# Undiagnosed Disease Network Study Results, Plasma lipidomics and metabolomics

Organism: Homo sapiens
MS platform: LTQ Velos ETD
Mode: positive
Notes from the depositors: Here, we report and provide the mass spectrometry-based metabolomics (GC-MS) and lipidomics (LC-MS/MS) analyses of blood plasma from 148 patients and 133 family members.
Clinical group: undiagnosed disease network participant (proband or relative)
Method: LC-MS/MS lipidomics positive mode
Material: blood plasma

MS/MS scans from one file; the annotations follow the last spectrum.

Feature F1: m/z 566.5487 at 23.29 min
282.2791(100.00) C18H36NO+
283.2633(4.46) C18H35O2+
300.2894(29.32) C18H38NO2+
310.3102(67.92) C20H40NO+
311.2917(2.94)
311.3170(1.93)
328.3207(18.13) C20H42NO2+
Feature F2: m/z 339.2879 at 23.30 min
93.0694(3.02) C7H9+
95.0852(11.61) C7H11+
97.0643(1.46) C6H9O+
97.1008(9.74) C7H13+
107.0853(3.62) C8H11+
109.1009(8.54) C8H13+
111.0800(2.19) C7H11O+
111.1166(4.30) C8H15+
121.1010(9.96) C9H13+
123.1166(3.14) C9H15+
125.0959(1.71) C8H13O+
135.1167(10.47) C10H15+
139.1117(2.87) C9H15O+
149.1324(5.88) C11H17+ (C10H22O3 lost)
151.1479(1.70) C11H19+ (C10H20O3 lost)
153.1274(1.51) C10H17O+ (C11H22O2 lost)
163.1479(2.88) C12H19+ (C9H20O3 lost)
165.1632(1.43) C12H21+ (C9H18O3 lost)
177.1640(1.37) C13H21+ (C8H18O3 lost)
247.2417(5.59) C18H31+ (C3H8O3 lost)
265.2523(6.23) C18H33O+ (C3H6O2 lost)
339.2888(100.00) C21H39O3+ (precursor)
Feature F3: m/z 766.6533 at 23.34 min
236.2374(7.22) C16H30N+
250.2532(2.07)
252.2688(12.45) C17H34N+
253.2724(1.24)
264.2683(100.00) C18H34N+
265.2717(11.88)
266.2842(1.17)
282.2791(12.35) C18H36NO+
283.2822(1.45)
340.3574(2.86)
574.5920(1.82)
586.5928(2.64)
588.6079(5.21) C40H78NO+ (C6H10O6 lost)
589.6115(1.61)
604.6031(3.41)
605.6063(1.07)
766.6563(1.34) C46H88NO7+ (precursor)
Feature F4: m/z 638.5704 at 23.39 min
94.0854(1.74)
95.0851(3.87)
97.1010(2.25)
106.8558(1.91)
262.2521(4.51) C18H32N+
264.2668(5.73)
280.2628(6.05) C18H34NO+
282.2785(6.18) C18H36NO+
283.2629(96.97) C18H35O2+
298.2731(5.68) C18H36NO2+
300.2881(3.45)
310.3120(3.89)
311.2938(100.00) C20H39O2+
316.2808(2.25)
337.2730(5.53) C21H37O3+
339.2910(3.16)
340.3574(5.55) C22H46NO+
341.3046(5.01) C21H41O3+
401.8401(1.54)
414.8257(2.98)
582.2409(6.29)
620.5951(10.60)
Feature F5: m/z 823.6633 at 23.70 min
146.9818(10.98) C2H5NaO4P+
600.6071(2.32)
618.6183(2.48)
640.6000(100.00)
641.6033(5.44)
764.5925(44.97) C43H84NNaO6P+ (C3H9N lost)
765.5942(2.89)
823.6664(3.92) C46H93N2NaO6P+ (precursor)

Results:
F1 (566.5487): Likely formula C36H71NO3 ([M+H]+, ion C36H72NO3+). Class: Fatty Acyls.
Structure candidates for C36H71NO3 [M+H]+, most likely first: N-hexadecanoyl-N-(2-hydroxyethyl)octadecanamide, CCCCCCCCCCCCCCCCCC(=O)N(CCO)C(=O)CCCCCCCCCCCCCCC 6%; CCCCCCCCCCCCCCCCCC(=O)NCCOC(=O)CCCCCCCCCCCCCCC (in silico) 3%; CCCCCCCCCCCCCCCCCC(=O)OCCNC(=O)CCCCCCCCCCCCCCC (in silico) 3%; other 88%
F2 (339.2879): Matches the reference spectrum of MG 18:1: C21H40O4, ion [M+H-H2O]+.
F3 (766.6533): Likely formula C46H89NO8 ([M+H-H2O]+, ion C46H88NO7+).
F4 (638.5704): Likely formula C39H72O5 ([M+NH4]+, ion C39H76NO5+).
F5 (823.6633): Likely formula C46H93N2O6P ([M+Na]+, ion C46H93N2NaO6P+).
